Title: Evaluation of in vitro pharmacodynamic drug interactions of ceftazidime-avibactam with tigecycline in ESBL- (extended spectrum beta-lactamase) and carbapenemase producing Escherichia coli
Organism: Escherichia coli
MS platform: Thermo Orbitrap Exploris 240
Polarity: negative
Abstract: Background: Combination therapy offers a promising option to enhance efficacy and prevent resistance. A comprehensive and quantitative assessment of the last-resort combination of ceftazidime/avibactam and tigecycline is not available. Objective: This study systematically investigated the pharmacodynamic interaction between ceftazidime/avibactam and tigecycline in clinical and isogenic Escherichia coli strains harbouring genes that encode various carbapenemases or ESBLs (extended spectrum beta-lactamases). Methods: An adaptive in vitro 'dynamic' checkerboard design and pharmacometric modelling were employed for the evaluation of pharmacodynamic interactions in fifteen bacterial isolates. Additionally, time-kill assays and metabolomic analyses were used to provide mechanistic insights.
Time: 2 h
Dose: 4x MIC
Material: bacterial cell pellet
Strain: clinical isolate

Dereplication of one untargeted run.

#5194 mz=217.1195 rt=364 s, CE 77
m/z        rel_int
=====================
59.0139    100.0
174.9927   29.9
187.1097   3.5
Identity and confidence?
Composition C9H17N2O4-; not identified further. (p = 0.99).
Peak formulas, by exact mass: 59.0139 = C2H3O2-

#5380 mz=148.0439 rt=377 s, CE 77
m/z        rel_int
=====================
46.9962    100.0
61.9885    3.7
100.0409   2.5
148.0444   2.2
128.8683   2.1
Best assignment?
Best structure, with high confidence: Methionine, CSCCC(N)C(=O)O (C5H11NO2S, [M-H]-). (p = 0.90).
Structure candidates for C5H11NO2S [M-H]-, most likely first: Methionine, CSCCC(N)C(=O)O: 0.90; something else: 0.10
Peak formulas, by exact mass: 46.9962 = CH3S-; 148.0444 = C5H10NO2S- (precursor)

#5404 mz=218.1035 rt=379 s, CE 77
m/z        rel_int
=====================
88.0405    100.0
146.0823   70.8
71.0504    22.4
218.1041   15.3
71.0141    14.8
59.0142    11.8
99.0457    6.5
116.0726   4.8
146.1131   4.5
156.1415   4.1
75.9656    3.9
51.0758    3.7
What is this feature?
Neutral formula C9H17NO5 ([M-H]-); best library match pantothenic acid, SMILES CC(C)(CO)C(O)C(=O)NCCC(=O)O. Isomers are not excluded.
Peak formulas, by exact mass: 59.0142 = C2H3O2- acetate or sugar cross-ring ion; 71.0141 = C3H3O2-; 71.0504 = C4H7O- (piece *C(C)(C)CO); 88.0405 = C3H6NO2-; 99.0457 = C5H7O2-; 116.0726 = C5H10NO2-; 146.0823 = C6H12NO3- (piece *NC(=O)C(O)C(C)(C)CO); 218.1041 = C9H16NO5- (precursor)

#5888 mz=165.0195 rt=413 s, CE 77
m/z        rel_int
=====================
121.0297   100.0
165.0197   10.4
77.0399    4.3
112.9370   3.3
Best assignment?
Likely formula C8H6O4 ([M-H]-, ion C8H5O4-). (p = 0.96).
Structure candidates for C8H6O4 [M-H]-, most likely first: Terephthalic acid, O=C(O)c1ccc(C(=O)O)cc1: 0.30; something else: 0.70
Peak formulas, by exact mass: 77.0399 = C6H5- (loss of C2O4); 121.0297 = C7H5O2- (loss of CO2); 165.0197 = C8H5O4- (precursor)

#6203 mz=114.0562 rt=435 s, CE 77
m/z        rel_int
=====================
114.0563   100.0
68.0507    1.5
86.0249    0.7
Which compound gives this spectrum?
Composition C5H8NO2-; not identified further. (p = 1.00).
Peak formulas, by exact mass: 68.0507 = C4H6N- (loss of CH2O2); 86.0249 = C3H4NO2- (loss of C2H4); 114.0563 = C5H8NO2- (precursor)

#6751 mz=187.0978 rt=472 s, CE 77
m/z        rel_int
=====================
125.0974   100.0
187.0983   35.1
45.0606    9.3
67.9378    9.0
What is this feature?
Likely formula C9H16O4 ([M-H]-, ion C9H15O4-). (p = 0.94).
Structure candidates for C9H16O4 [M-H]-, most likely first: Azelaic acid, O=C(O)CCCCCCCC(=O)O: 0.41; something else: 0.59
Peak formulas, by exact mass: 125.0974 = C8H13O- (loss of CH2O3); 187.0983 = C9H15O4- (precursor)

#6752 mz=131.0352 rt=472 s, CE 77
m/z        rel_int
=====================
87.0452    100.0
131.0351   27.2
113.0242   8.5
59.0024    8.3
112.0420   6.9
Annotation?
Likely formula C5H8O4 ([M-H]-, ion C5H7O4-). (p = 0.98).
Structure candidates for C5H8O4 [M-H]-, most likely first: Glutaric acid, O=C(O)CCCC(=O)O: 0.36; 2-hydroxy-2-methyl-3-oxobutanoic acid, CC(=O)C(C)(O)C(=O)O: 0.09; Methylsuccinic acid, CC(CC(=O)O)C(=O)O: 0.09; 5-Hydroxylevulinic acid, O=C(O)CCC(=O)CO: 0.04; something else: 0.42
Peak formulas, by exact mass: 87.0452 = C4H7O2- (loss of CO2); 113.0242 = C5H5O3- (loss of H2O); 131.0351 = C5H7O4- (precursor)

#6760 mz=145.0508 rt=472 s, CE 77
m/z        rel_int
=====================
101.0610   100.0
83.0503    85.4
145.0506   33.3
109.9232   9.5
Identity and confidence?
Composition C6H9O4-; not identified further. (p = 1.00).
Peak formulas, by exact mass: 83.0503 = C5H7O- (loss of CH2O3); 101.0610 = C5H9O2- (loss of CO2); 145.0506 = C6H9O4- (precursor)

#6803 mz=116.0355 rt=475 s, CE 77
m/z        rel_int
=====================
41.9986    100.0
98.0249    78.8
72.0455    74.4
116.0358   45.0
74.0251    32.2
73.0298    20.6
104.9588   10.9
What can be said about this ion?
Composition C4H6NO3-; not identified further. (p = 1.00).
Peak formulas, by exact mass: 41.9986 = CNO- (loss of C3H6O2); 72.0455 = C3H6NO- (loss of CO2); 73.0298 = C3H5O2- (loss of HNCO); 74.0251 = C2H4NO2- (loss of C2H2O); 98.0249 = C4H4NO2- (loss of H2O); 116.0358 = C4H6NO3- (precursor)

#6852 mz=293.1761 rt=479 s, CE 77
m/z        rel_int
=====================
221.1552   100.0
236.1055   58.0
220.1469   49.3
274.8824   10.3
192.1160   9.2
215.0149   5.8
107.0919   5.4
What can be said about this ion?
Level 4: C17H25O4-.
Peak formulas, by exact mass: 220.1469 = C14H20O2-•; 221.1552 = C14H21O2- (loss of C3H4O2); 236.1055 = C13H16O4-•

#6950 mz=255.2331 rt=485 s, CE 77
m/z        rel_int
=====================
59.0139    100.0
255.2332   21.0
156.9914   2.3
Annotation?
Likely formula C16H32O2 ([M-H]-, ion C16H31O2-). (p = 0.94).
Structure candidates for C16H32O2 [M-H]-, most likely first: Palmitic acid, CCCCCCCCCCCCCCCC(=O)O: 0.30; Tetradecyl acetate, CCCCCCCCCCCCCCOC(C)=O: 0.07; something else: 0.63
Peak formulas, by exact mass: 59.0139 = C2H3O2-; 255.2332 = C16H31O2- (precursor)

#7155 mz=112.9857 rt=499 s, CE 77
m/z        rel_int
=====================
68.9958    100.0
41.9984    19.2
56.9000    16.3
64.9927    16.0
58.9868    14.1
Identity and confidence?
Likely formula C2HF3O2 ([M-H]-, ion C2F3O2-). (p = 0.95).
Structure candidates for C2HF3O2 [M-H]-, most likely first: Trifluoroacetic acid, O=C(O)C(F)(F)F: 0.49; 2,2-difluoro-2-hydroxyacetyl fluoride, O=C(F)C(O)(F)F: 0.10; 3,3,4-trifluorodioxetane, FC1OOC1(F)F: 0.05; something else: 0.36
Peak formulas, by exact mass: 68.9958 = CF3- (loss of CO2)

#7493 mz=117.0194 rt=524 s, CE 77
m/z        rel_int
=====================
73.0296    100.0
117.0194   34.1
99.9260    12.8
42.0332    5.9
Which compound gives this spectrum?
Likely formula C4H6O4 ([M-H]-, ion C4H5O4-). (p = 0.97).
Structure candidates for C4H6O4 [M-H]-, most likely first: Succinic acid, O=C(O)CCC(=O)O: 0.36; Methylmalonic acid, CC(C(=O)O)C(=O)O: 0.06; CC(O)C(=O)C(=O)O: 0.06; something else: 0.52
Peak formulas, by exact mass: 73.0296 = C3H5O2- (loss of CO2); 117.0194 = C4H5O4- (precursor)

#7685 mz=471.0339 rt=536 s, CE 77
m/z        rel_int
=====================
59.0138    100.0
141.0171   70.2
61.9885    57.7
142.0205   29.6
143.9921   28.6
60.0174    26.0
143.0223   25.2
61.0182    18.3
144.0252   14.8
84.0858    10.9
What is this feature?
Unknown.

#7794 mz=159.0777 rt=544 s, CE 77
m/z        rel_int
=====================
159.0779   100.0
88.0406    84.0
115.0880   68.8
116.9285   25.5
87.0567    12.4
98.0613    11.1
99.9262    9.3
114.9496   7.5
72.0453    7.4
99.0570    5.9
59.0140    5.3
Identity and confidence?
C6H12N2O3, seen as [M-H]-. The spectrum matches alanyl-L-alanine, CC(N)C(=O)NC(C)C(=O)O (MSI level 2).
Peak formulas, by exact mass: 72.0453 = C3H6NO- (loss of C3H5NO2); 87.0567 = C3H7N2O- (loss of C3H4O2); 88.0406 = C3H6NO2- (loss of C3H5NO); 98.0613 = C5H8NO- (loss of CH3NO2); 99.0570 = C4H7N2O- (loss of C2H4O2); 115.0880 = C5H11N2O- (loss of CO2); 159.0779 = C6H11N2O3- (precursor)

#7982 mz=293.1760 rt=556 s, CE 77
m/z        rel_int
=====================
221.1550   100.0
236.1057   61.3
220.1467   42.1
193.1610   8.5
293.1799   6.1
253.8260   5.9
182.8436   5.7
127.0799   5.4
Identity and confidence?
Composition C17H25O4-; not identified further. (p = 1.00).
Peak formulas, by exact mass: 220.1467 = C14H20O2-•; 221.1550 = C14H21O2- (loss of C3H4O2); 236.1057 = C13H16O4-•

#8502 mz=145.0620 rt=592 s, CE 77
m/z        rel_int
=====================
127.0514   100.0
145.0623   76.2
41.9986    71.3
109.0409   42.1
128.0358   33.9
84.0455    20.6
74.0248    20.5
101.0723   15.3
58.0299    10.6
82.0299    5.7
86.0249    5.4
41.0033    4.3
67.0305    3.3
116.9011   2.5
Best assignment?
Putatively Glutamine (C5H10N2O3, [M-H]-): NC(=O)CCC(N)C(=O)O The isomer Ala-gly (CC(N)C(=O)NCC(=O)O) fits about as well.
Peak formulas, by exact mass: 41.9986 = CNO-; 58.0299 = C2H4NO- (loss of C3H5NO2); 67.0305 = C3H3N2- (loss of C2H6O3); 74.0248 = C2H4NO2- (loss of C3H5NO); 82.0299 = C4H4NO- (loss of CH5NO2); 84.0455 = C4H6NO- (loss of CH3NO2); 86.0249 = C3H4NO2- (loss of C2H5NO); 101.0723 = C4H9N2O- (loss of CO2); 109.0409 = C5H5N2O- (loss of 2 H2O); 127.0514 = C5H7N2O2- (loss of H2O); 128.0358 = C5H6NO3- (loss of NH3); 145.0623 = C5H9N2O3- (precursor)

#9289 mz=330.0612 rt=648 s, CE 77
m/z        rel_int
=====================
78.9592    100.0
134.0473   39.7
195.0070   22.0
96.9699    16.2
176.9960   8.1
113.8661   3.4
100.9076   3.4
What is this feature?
Level 2: Deoxyadenosine monophosphate | C10H14N5O6P | [M-H]- | Nc1ncnc2c1ncn2C1CC(O)C(COP(=O)(O)O)O1 Isomers are not excluded.
Peak formulas, by exact mass: 78.9592 = O3P- metaphosphate; 96.9699 = H2O4P- dihydrogen phosphate; 134.0473 = C5H4N5- deprotonated adenine; 176.9960 = C5H6O5P-

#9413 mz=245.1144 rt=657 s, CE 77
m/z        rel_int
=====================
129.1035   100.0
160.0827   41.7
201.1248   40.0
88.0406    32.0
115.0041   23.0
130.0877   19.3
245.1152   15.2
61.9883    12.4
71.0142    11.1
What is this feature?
Composition C10H17N2O5-; not identified further. (p = 1.00).
Peak formulas, by exact mass: 71.0142 = C3H3O2-; 88.0406 = C3H6NO2-; 115.0041 = C4H3O4-; 129.1035 = C6H13N2O-; 130.0877 = C6H12NO2-; 201.1248 = C9H17N2O3- (loss of CO2); 245.1152 = C10H17N2O5- (precursor)

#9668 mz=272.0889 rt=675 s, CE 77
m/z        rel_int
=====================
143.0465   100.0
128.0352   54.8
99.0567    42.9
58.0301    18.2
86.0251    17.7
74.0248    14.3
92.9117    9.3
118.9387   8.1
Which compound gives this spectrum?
Composition C10H14N3O6-; not identified further. Class: Carboxylic acids and derivatives. (p = 0.99).
Peak formulas, by exact mass: 58.0301 = C2H4NO-; 74.0248 = C2H4NO2-; 86.0251 = C3H4NO2-; 99.0567 = C4H7N2O-; 128.0352 = C5H6NO3-; 143.0465 = C5H7N2O3-

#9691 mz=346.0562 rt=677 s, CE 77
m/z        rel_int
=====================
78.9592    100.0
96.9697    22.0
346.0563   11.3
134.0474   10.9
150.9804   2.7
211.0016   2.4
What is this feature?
[M-H]-, C10H14N5O7P, Nc1ncnc2c1ncn2C1OC(COP(=O)(O)O)C(O)C1O, adenosine 5'-monophosphate [level 2] Could also be 3'-AMP (Nc1ncnc2c1ncn2C1OC(CO)C(OP(=O)(O)O)C1O).
Peak formulas, by exact mass: 78.9592 = O3P-; 96.9697 = H2O4P-; 134.0474 = C5H4N5-; 150.9804 = C3H4O5P-; 211.0016 = C5H8O7P-; 346.0563 = C10H13N5O7P- (precursor)

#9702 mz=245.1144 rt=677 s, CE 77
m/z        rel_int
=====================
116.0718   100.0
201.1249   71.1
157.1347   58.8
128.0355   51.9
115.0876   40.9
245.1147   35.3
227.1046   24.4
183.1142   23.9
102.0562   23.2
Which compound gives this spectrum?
Level 2: Val-Glu | C10H18N2O5 | [M-H]- | OC(=O)CCC(NC(=O)C(N)C(C)C)C(=O)O.
Peak formulas, by exact mass: 102.0562 = C4H8NO2-; 115.0876 = C5H11N2O- (piece *NC(=O)C(N)C(C)C); 116.0718 = C5H10NO2-; 128.0355 = C5H6NO3-; 157.1347 = C8H17N2O- (loss of C2O4); 183.1142 = C9H15N2O2- (loss of CH2O3); 201.1249 = C9H17N2O3- (loss of CO2); 227.1046 = C10H15N2O4- (loss of H2O); 245.1147 = C10H17N2O5- (precursor)

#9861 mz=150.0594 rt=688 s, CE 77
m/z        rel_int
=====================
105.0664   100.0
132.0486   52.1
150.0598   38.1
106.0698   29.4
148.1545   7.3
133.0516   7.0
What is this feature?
Unassigned.

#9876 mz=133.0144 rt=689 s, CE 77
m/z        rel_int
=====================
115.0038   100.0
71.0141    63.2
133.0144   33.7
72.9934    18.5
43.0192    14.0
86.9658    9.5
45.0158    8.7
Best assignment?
Composition C4H5O5-; not identified further. (p = 1.00).
Peak formulas, by exact mass: 43.0192 = C2H3O- (loss of C2H2O4); 71.0141 = C3H3O2- (loss of CH2O3); 72.9934 = C2HO3- (loss of C2H4O2); 115.0038 = C4H3O4- (loss of H2O); 133.0144 = C4H5O5- (precursor)

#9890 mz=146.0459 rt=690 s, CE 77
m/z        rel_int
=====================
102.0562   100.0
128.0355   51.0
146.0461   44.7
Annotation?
Composition C5H8NO4-; not identified further. Possibly formed in the source. (p = 1.00).
Peak formulas, by exact mass: 102.0562 = C4H8NO2- (loss of CO2); 128.0355 = C5H6NO3- (loss of H2O); 146.0461 = C5H8NO4- (precursor)
